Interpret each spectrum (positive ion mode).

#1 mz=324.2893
55.0544; 68 = C4H7+
55.0790; 27
62.0601; 1000 = C2H8NO+
67.0542; 152 = C5H7+
69.0699; 58 = C5H9+
81.0697; 165 = C6H9+
93.0697; 31
95.0854; 80 = C7H11+
101.9666; 26
109.1008; 44 = C8H13+
167.1597; 26
194.8620; 32
231.8999; 35
249.2536; 29
259.8947; 54
278.8508; 46
288.7363; 30
307.2626; 36
324.2891; 230 = C20H38NO2+ precursor
N-acylethanolamine; NAE 18:2; C20H37NO2; [M+H]+. Retention time: 8.2 min.

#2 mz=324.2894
55.0544; 58 = C4H7+
57.0700; 11
62.0602; 1000 = C2H8NO+
67.0543; 150 = C5H7+
69.0699; 52 = C5H9+
79.0541; 34
81.0698; 156 = C6H9+
83.0854; 31
91.0627; 21
93.0699; 41 = C7H9+
95.0854; 121 = C7H11+
97.1011; 14
105.0696; 13
107.0855; 17
109.1010; 38
119.0854; 12
121.1011; 15
133.1014; 13
245.2261; 12
306.2797; 31
307.2639; 47 = C20H35O2+ (NH3 lost)
324.2892; 201 = C20H38NO2+ precursor
Lipid NAE 18:2 (C20H37NO2, [M+H]+); chains and positions are not fixed. (p = 0.99). Retention time: 8.1 min.

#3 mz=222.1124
55.9054; 31
56.9115; 34
58.0653; 642 = C3H8N+
59.0731; 97
70.9418; 34
107.0490; 114 = C7H7O+
111.9682; 102
118.0408; 172 = C8H6O+•
119.0491; 535 = C8H7O+
126.0639; 32
129.9793; 65
130.8400; 40
135.0439; 482 = C8H7O2+ (C4H9NO lost)
153.9800; 35
157.9736; 65
163.0388; 209 = C9H7O3+ (C3H9N lost)
178.1225; 349 = C11H16NO+ (CO2 lost)
222.1122; 1000 = C12H16NO3+ precursor
The ion is C12H16NO3+. (p = 1.00). Retention time: 8.0 min.

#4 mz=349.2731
57.0703; 43 = C4H9+
69.0698; 61 = C5H9+
75.0851; 40
81.0699; 93 = C6H9+
85.0643; 38 = C5H9O+
95.0853; 49 = C7H11+
109.0645; 96 = C7H9O+
121.1010; 57 = C9H13+
123.0804; 418 = C8H11O+
135.0804; 54 = C9H11O+
179.1427; 459 = C12H19O+
293.2100; 99 = C18H29O3+ (C4H8 lost)
349.2734; 1000 = C22H37O3+ precursor
The ion is C22H37O3+. Likely class: Fatty Acyls. (p = 1.00). Retention time: 8.0 min.

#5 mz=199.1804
55.0544; 70 = C4H7+
65.8889; 21
72.0443; 90 = C3H6NO+
74.0963; 1000 = C4H12N+
83.0854; 81 = C6H11+
95.0735; 23
100.0755; 286 = C5H10NO+ (C6H13N lost)
117.1022; 30
158.1538; 39
176.8264; 22
199.1806; 340 = C11H23N2O+ precursor
Ion C11H23N2O+, likely [M+H]+ of C11H22N2O; structure open. Likely class: Organic carbonic acids and derivatives. (p = 0.96). Retention time: 7.9 min.
Possible structures for C11H22N2O [M+H]+ (probability): 3-cyclohexyl-1,1-diethylurea, CCN(CC)C(=O)NC1CCCCC1 (0.20); not listed (0.80)

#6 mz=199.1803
55.0544; 51 = C4H7+
72.0443; 93 = C3H6NO+
74.0963; 1000 = C4H12N+
83.0852; 53 = C6H11+
91.0609; 31
100.0756; 248 = C5H10NO+ (C6H13N lost)
113.0180; 21
158.1543; 61 = C9H20NO+ (C2H3N lost)
199.1805; 289 = C11H23N2O+ precursor
Ion C11H23N2O+, likely [M+H]+ of C11H22N2O; structure open. Likely class: Organic carbonic acids and derivatives. (p = 0.96). Retention time: 8.0 min.
Possible structures for C11H22N2O [M+H]+ (probability): 3-cyclohexyl-1,1-diethylurea, CCN(CC)C(=O)NC1CCCCC1 (0.20); not listed (0.80)

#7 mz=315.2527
55.0544; 144 = C4H7+
57.0338; 38
57.0700; 74 = C4H9+ (piece *CCCC)
67.0542; 119 = C5H7+
69.0699; 293 = C5H9+
79.0541; 126 = C6H7+
81.0697; 204 = C6H9+
83.0491; 59 = C5H7O+
93.0698; 222 = C7H9+
95.0856; 107 = C7H11+
97.0647; 122 = C6H9O+
97.1013; 152 = C7H13+
107.0856; 61 = C8H11+
111.1168; 86 = C8H15+
121.1011; 470 = C9H13+
139.1118; 485 = C9H15O+
149.0959; 65 = C10H13O+
157.1217; 79 = C9H17O2+ (piece *CCCCC(=O)OCCCC)
167.1069; 49 = C10H15O2+
185.1169; 51 = C10H17O3+
203.1276; 1000 = C10H19O4+
259.1899; 333 = C14H27O4+ (piece *OC(=O)CCCCCCCCC(=O)OCCCC)
Neutral formula C18H34O4 ([M+H]+); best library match Dibutyl sebacate, SMILES CCCCOC(=O)CCCCCCCCC(=O)OCCCC. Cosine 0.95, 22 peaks. Retention time: 8.1 min.

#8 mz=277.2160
53.0388; 276 = C4H5+
55.0545; 344 = C4H7+
67.0543; 649 = C5H7+
69.0699; 367 = C5H9+
79.0541; 627 = C6H7+
81.0334; 604 = C5H5O+
81.0698; 691 = C6H9+
83.0491; 161 = C5H7O+
93.0698; 687 = C7H9+
95.0491; 517 = C6H7O+
95.0854; 312 = C7H11+
105.0697; 213 = C8H9+
107.0854; 340 = C8H11+
109.1011; 223 = C8H13+
119.0856; 217 = C9H11+
121.1013; 238 = C9H13+
133.1011; 243 = C10H13+
147.1168; 163 = C11H15+
151.1116; 455 = C10H15O+
161.1323; 149 = C12H17+
165.1271; 153 = C11H17O+
277.2160; 1000 = C18H29O2+ precursor
The ion is C18H29O2+. (p = 1.00). Retention time: 7.9 min.

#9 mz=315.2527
55.0544; 185 = C4H7+
57.0700; 87 = C4H9+ (piece *CCCC)
67.0541; 157 = C5H7+
69.0699; 427 = C5H9+
79.0542; 153 = C6H7+
81.0699; 283 = C6H9+
83.0490; 62 = C5H7O+
93.0698; 327 = C7H9+
95.0855; 167 = C7H11+
97.0645; 170 = C6H9O+
97.1010; 219 = C7H13+
107.0859; 52 = C8H11+
111.1165; 115 = C8H15+
121.1010; 577 = C9H13+
131.0852; 124 = C10H11+
139.1117; 736 = C9H15O+
149.0962; 89 = C10H13O+
157.1221; 83 = C9H17O2+ (piece *CCCCC(=O)OCCCC)
185.1166; 102 = C10H17O3+
187.8909; 55
203.1274; 1000 = C10H19O4+
259.1903; 359 = C14H27O4+ (piece *OC(=O)CCCCCCCCC(=O)OCCCC)
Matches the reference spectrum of Dibutyl sebacate. Formula C18H34O4, ion [M+H]+, structure C(=O)(CCCCCCCCC(=O)OCCCC)OCCCC. (Fatty Acyls). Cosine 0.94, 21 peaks. Retention time: 8.2 min.

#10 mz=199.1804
55.0543; 70 = C4H7+
72.0443; 86 = C3H6NO+
74.0963; 1000 = C4H12N+
76.0415; 20
83.0854; 85 = C6H11+
100.0757; 284 = C5H10NO+ (C6H13N lost)
158.1539; 67 = C9H20NO+ (C2H3N lost)
199.1800; 341 = C11H23N2O+ precursor
Ion C11H23N2O+, likely [M+H]+ of C11H22N2O; structure open. Likely class: Organic carbonic acids and derivatives. (p = 0.96). Retention time: 8.1 min.
Possible structures for C11H22N2O [M+H]+ (probability): 3-cyclohexyl-1,1-diethylurea, CCN(CC)C(=O)NC1CCCCC1 (0.20); not listed (0.80)

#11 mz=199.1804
55.0544; 71 = C4H7+
72.0444; 131 = C3H6NO+
74.0963; 1000 = C4H12N+
83.0854; 104 = C6H11+
100.0755; 286 = C5H10NO+ (C6H13N lost)
158.1539; 53 = C9H20NO+ (C2H3N lost)
199.1801; 308 = C11H23N2O+ precursor
Ion C11H23N2O+, likely [M+H]+ of C11H22N2O; structure open. (p = 0.96). Retention time: 8.2 min.
Possible structures for C11H22N2O [M+H]+ (probability): 3-cyclohexyl-1,1-diethylurea, CCN(CC)C(=O)NC1CCCCC1 (0.20); not listed (0.80)

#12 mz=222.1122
58.0653; 483 = C3H8N+
59.0731; 72
60.0809; 35 = C3H10N+
91.0604; 80
107.0490; 88 = C7H7O+
111.9685; 111
118.0411; 152 = C8H6O+•
119.0491; 399 = C8H7O+
129.9790; 90
135.0437; 349 = C8H7O2+ (C4H9NO lost)
139.9628; 43
157.9318; 37
157.9735; 117
163.0387; 218 = C9H7O3+ (C3H9N lost)
178.1224; 289 = C11H16NO+ (CO2 lost)
222.1118; 1000 = C12H16NO3+ precursor
The ion is C12H16NO3+. (p = 1.00). Retention time: 8.2 min.

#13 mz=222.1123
54.9471; 34
58.0653; 495 = C3H8N+
59.0731; 94
60.0809; 90 = C3H10N+
66.0934; 33
91.0624; 67
107.0493; 126 = C7H7O+
111.9686; 129
118.0411; 185 = C8H6O+•
119.0492; 475 = C8H7O+
129.9787; 88
130.9642; 36
135.0439; 350 = C8H7O2+ (C4H9NO lost)
139.9635; 56
153.9798; 45
157.9737; 105
163.0275; 34
163.0387; 212 = C9H7O3+ (C3H9N lost)
178.1225; 302 = C11H16NO+ (CO2 lost)
222.1120; 1000 = C12H16NO3+ precursor
The ion is C12H16NO3+. (p = 1.00). Retention time: 8.1 min.

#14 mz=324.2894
55.0544; 46 = C4H7+
62.0601; 1000 = C2H8NO+
67.0542; 111 = C5H7+
69.0699; 47 = C5H9+
79.0543; 21
81.0697; 148 = C6H9+
88.9575; 15
93.0699; 22
95.0855; 103 = C7H11+
105.0696; 22
107.0855; 24
109.1011; 44 = C8H13+
123.1166; 21
127.0996; 15
232.9786; 23
242.7734; 16
245.2273; 22
278.8503; 18
289.8736; 17
307.2621; 31
324.2894; 172 = C20H38NO2+ precursor
Lipid NAE 18:2 (C20H37NO2, [M+H]+); chains and positions are not fixed. (p = 0.99). Retention time: 8.1 min.

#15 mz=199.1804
55.0544; 60 = C4H7+
72.0445; 106 = C3H6NO+
74.0964; 1000 = C4H12N+
83.0854; 90 = C6H11+
100.0755; 252 = C5H10NO+ (C6H13N lost)
110.9378; 21
158.1538; 56 = C9H20NO+ (C2H3N lost)
184.1534; 21
199.1804; 328 = C11H23N2O+ precursor
Ion C11H23N2O+, likely [M+H]+ of C11H22N2O; structure open. Likely class: Organic carbonic acids and derivatives. (p = 0.96). Retention time: 8.0 min.
Possible structures for C11H22N2O [M+H]+ (probability): 3-cyclohexyl-1,1-diethylurea, CCN(CC)C(=O)NC1CCCCC1 (0.20); not listed (0.80)

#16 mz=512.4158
56.9888; 47
65.9858; 45
89.0595; 1000 = C4H9O2+
133.0859; 655 = C6H13O3+
177.1125; 186 = C8H17O4+
226.0764; 49
327.2012; 727 = C14H31O8+
329.3858; 61
335.0524; 65
Ion C26H58NO8+, likely [M+NH4]+ of C26H54O8; structure open. Likely class: Organooxygen compounds. (p = 0.95). Retention time: 8.1 min.
Possible structures for C26H54O8 [M+NH4]+ (probability): Dodecylheptaglycol, CCCCCCCCCCCCOCCOCCOCCOCCOCCOCCOCCO (0.30); CCCCCCCCCCC(C)OCCOCCOCCOCCOCCOCCOCCO (in silico) (0.05); not listed (0.65)

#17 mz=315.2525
55.0545; 144 = C4H7+
57.0700; 70 = C4H9+ (piece *CCCC)
67.0543; 106 = C5H7+
69.0699; 345 = C5H9+
79.0542; 164 = C6H7+
81.0698; 287 = C6H9+
83.0491; 144 = C5H7O+
93.0698; 253 = C7H9+
95.0856; 104 = C7H11+
97.0647; 136 = C6H9O+
97.1012; 160 = C7H13+
107.0860; 62 = C8H11+
111.1171; 68 = C8H15+
121.1013; 546 = C9H13+
139.1117; 695 = C9H15O+
149.0963; 99 = C10H13O+
151.9390; 48
157.1221; 78 = C9H17O2+ (piece *CCCCC(=O)OCCCC)
185.1171; 74 = C10H17O3+
203.1277; 1000 = C10H19O4+
235.2958; 51
259.1905; 334 = C14H27O4+ (piece *OC(=O)CCCCCCCCC(=O)OCCCC)
Dibutyl sebacate, C18H34O4, [M+H]+, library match (level 2). SMILES CCCCOC(=O)CCCCCCCCC(=O)OCCCC. Class: Lipids and lipid-like molecules > Fatty Acyls. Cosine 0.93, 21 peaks. Retention time: 8.3 min.

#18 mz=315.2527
55.0544; 152 = C4H7+
57.0698; 62 = C4H9+ (piece *CCCC)
67.0542; 156 = C5H7+
69.0698; 414 = C5H9+
79.0541; 127 = C6H7+
81.0699; 280 = C6H9+
83.0490; 61 = C5H7O+
91.0602; 59
93.0699; 265 = C7H9+
95.0853; 141 = C7H11+
97.0646; 148 = C6H9O+
97.1012; 264 = C7H13+
107.0855; 91 = C8H11+
111.1166; 61 = C8H15+
121.1012; 566 = C9H13+
131.0853; 75 = C10H11+
139.1116; 667 = C9H15O+
149.0961; 96 = C10H13O+
157.1221; 61 = C9H17O2+ (piece *CCCCC(=O)OCCCC)
167.1071; 60 = C10H15O2+
203.1277; 1000 = C10H19O4+
259.1904; 432 = C14H27O4+ (piece *OC(=O)CCCCCCCCC(=O)OCCCC)
Level 2: Dibutyl sebacate | C18H34O4 | [M+H]+ | C(=O)(CCCCCCCCC(=O)OCCCC)OCCCC. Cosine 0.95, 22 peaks. Retention time: 7.9 min.

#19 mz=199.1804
55.0545; 52 = C4H7+
72.0443; 95 = C3H6NO+
74.0963; 1000 = C4H12N+
83.0855; 48 = C6H11+
100.0755; 310 = C5H10NO+ (C6H13N lost)
106.9411; 23
158.1538; 60 = C9H20NO+ (C2H3N lost)
167.0095; 26
176.2208; 27
199.1797; 306 = C11H23N2O+ precursor
Ion C11H23N2O+, likely [M+H]+ of C11H22N2O; structure open. Likely class: Organic carbonic acids and derivatives. (p = 0.96). Retention time: 8.2 min.
Possible structures for C11H22N2O [M+H]+ (probability): 3-cyclohexyl-1,1-diethylurea, CCN(CC)C(=O)NC1CCCCC1 (0.20); not listed (0.80)

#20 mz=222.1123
58.0653; 551 = C3H8N+
59.0730; 88
60.0808; 42 = C3H10N+
91.0598; 72
91.0655; 56
94.8771; 35
107.0490; 109 = C7H7O+
110.9125; 32
111.9681; 162
118.0411; 221 = C8H6O+•
119.0490; 482 = C8H7O+
129.9788; 120
135.0439; 424 = C8H7O2+ (C4H9NO lost)
147.1653; 33
157.9731; 91
163.0385; 212 = C9H7O3+ (C3H9N lost)
178.1225; 328 = C11H16NO+ (CO2 lost)
220.2718; 37
222.1120; 1000 = C12H16NO3+ precursor
The ion is C12H16NO3+. (p = 1.00). Retention time: 8.2 min.

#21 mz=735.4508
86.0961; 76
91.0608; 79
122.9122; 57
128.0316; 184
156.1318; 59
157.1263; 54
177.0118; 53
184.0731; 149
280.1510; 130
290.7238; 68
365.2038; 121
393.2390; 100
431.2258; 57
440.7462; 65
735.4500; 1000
Unknown. Retention time: 7.9 min.

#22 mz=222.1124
58.0653; 572 = C3H8N+
59.0731; 83
60.0807; 38 = C3H10N+
70.0609; 28
91.0592; 49
91.0646; 82
107.0491; 89 = C7H7O+
111.9682; 94
112.9174; 35
118.0410; 168 = C8H6O+•
119.0492; 460 = C8H7O+
129.9788; 72
135.0439; 382 = C8H7O2+ (C4H9NO lost)
139.9626; 47
157.9744; 56
163.0387; 204 = C9H7O3+ (C3H9N lost)
172.8177; 33
178.1223; 348 = C11H16NO+ (CO2 lost)
188.0670; 41
222.1122; 1000 = C12H16NO3+ precursor
The ion is C12H16NO3+. (p = 1.00). Retention time: 8.0 min.

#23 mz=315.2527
55.0544; 122 = C4H7+
57.0700; 71 = C4H9+ (piece *CCCC)
67.0544; 99 = C5H7+
69.0699; 371 = C5H9+
79.0539; 84 = C6H7+
81.0699; 299 = C6H9+
83.0489; 87 = C5H7O+
93.0699; 354 = C7H9+
95.0854; 167 = C7H11+
97.0647; 128 = C6H9O+
97.1010; 178 = C7H13+
111.1168; 95 = C8H15+
114.9175; 41
121.1011; 598 = C9H13+
139.1116; 621 = C9H15O+
149.0959; 94 = C10H13O+
151.9408; 42
157.1226; 84 = C9H17O2+ (piece *CCCCC(=O)OCCCC)
167.1070; 57 = C10H15O2+
185.1167; 83 = C10H17O3+
203.1276; 1000 = C10H19O4+
259.1904; 477 = C14H27O4+ (piece *OC(=O)CCCCCCCCC(=O)OCCCC)
Dibutyl sebacate, C18H34O4, [M+H]+, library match (level 2). SMILES CCCCOC(=O)CCCCCCCCC(=O)OCCCC. Class: Lipids and lipid-like molecules / Fatty Acyls. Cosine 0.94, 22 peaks. Retention time: 8.0 min.

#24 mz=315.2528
55.0544; 197 = C4H7+
57.0700; 68 = C4H9+ (piece *CCCC)
67.0542; 133 = C5H7+
69.0699; 406 = C5H9+
79.0541; 105 = C6H7+
81.0698; 305 = C6H9+
83.0488; 60 = C5H7O+
91.0673; 68
93.0698; 268 = C7H9+
95.0854; 143 = C7H11+
97.0648; 123 = C6H9O+
97.1010; 214 = C7H13+
107.0857; 59 = C8H11+
111.1169; 95 = C8H15+
121.1011; 520 = C9H13+
139.1117; 612 = C9H15O+
149.0961; 100 = C10H13O+
157.1221; 111 = C9H17O2+ (piece *CCCCC(=O)OCCCC)
167.1068; 53 = C10H15O2+
185.1173; 67 = C10H17O3+
203.1277; 1000 = C10H19O4+
259.1905; 386 = C14H27O4+ (piece *OC(=O)CCCCCCCCC(=O)OCCCC)
Dibutyl sebacate, C18H34O4, [M+H]+, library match (level 2). SMILES CCCCOC(=O)CCCCCCCCC(=O)OCCCC. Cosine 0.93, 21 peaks. Retention time: 8.1 min.

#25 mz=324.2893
55.0543; 61 = C4H7+
62.0602; 1000 = C2H8NO+
67.0543; 157 = C5H7+
69.0698; 81 = C5H9+
80.0777; 38
81.0697; 184 = C6H9+
91.0608; 38
95.0853; 125 = C7H11+
109.1010; 77 = C8H13+
109.8887; 36
115.0742; 35
139.1849; 32
203.8387; 40
221.1543; 33
259.8963; 78
324.2888; 157 = C20H38NO2+ precursor
[M+H]+ of NAE 18:2, C20H37NO2 (rule-based lipid annotation). Retention time: 8.2 min.

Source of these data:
Organism: Mus musculus
MS platform: Q Exactive
Preparation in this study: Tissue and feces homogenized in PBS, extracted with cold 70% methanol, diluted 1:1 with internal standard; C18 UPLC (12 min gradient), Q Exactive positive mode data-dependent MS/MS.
Extract: 70% methanol
Genotype: wild type
Material: feces
Study: BAAT knockout mouse metabolome
Accession: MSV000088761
